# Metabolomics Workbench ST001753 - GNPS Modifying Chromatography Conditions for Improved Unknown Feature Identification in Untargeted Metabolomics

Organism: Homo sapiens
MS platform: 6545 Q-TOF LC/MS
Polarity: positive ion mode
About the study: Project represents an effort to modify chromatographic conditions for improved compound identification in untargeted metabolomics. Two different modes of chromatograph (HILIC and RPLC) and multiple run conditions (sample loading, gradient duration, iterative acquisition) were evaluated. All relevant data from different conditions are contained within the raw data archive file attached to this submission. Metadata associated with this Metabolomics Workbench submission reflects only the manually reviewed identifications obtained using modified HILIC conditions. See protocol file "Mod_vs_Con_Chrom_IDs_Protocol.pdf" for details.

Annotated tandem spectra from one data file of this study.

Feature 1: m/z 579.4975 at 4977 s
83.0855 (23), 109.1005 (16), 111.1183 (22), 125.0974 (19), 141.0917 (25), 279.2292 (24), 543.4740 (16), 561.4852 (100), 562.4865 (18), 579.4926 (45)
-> The ion is C36H67O5+. Confidence 0.95.
Peak assignments: 83.0855 = C6H11+; 109.1005 = C8H13+; 141.0917 = C8H13O2+; 279.2292 = C18H31O2+; 543.4740 = C36H63O3+; 561.4852 = C36H65O4+; 579.4926 = precursor

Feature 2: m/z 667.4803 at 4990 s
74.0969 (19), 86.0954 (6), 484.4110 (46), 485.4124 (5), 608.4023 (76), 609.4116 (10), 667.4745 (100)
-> Ion C35H69N2NaO6P+, likely [M+Na]+ of C35H69N2O6P; structure open. Confidence 0.94.
Peak assignments: 74.0969 = C4H12N+; 86.0954 = C5H12N+; 608.4023 = C32H60NNaO6P+; 667.4745 = precursor

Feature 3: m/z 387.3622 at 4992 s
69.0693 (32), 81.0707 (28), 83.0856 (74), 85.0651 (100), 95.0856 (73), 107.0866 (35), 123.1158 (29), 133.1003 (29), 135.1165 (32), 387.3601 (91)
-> The ion is C27H47O+. Confidence 1.00.
Peak assignments: 69.0693 = C5H9+; 81.0707 = C6H9+; 83.0856 = C6H11+; 85.0651 = C5H9O+; 95.0856 = C7H11+; 123.1158 = C9H15+; 133.1003 = C10H13+; 135.1165 = C10H15+; 387.3601 = precursor
Ranked candidates for C27H46O [M+H]+: 20% Cholestan-3-One, CC(C)CCCC(C)C1CCC2C3CCC4CC(=O)CCC4(C)C3CCC12C; 6% CC(C)CCCC(C)C1C(O)CC2C3CC=C4CCCCC4(C)C3CCC21C; 6% CCCCCCCCC1CCC2C3CCC4CC(=O)CCC4(C)C3CCC12C; 5% CC(C)CCCC(C)C1CCC2C3CCC4CCC(=O)CC4(C)C3CCC12C; 4% CCCCCCC(C)C1CCC2C3CCC4CC(=O)CCC4(C)C3CCC12C; 59% not listed
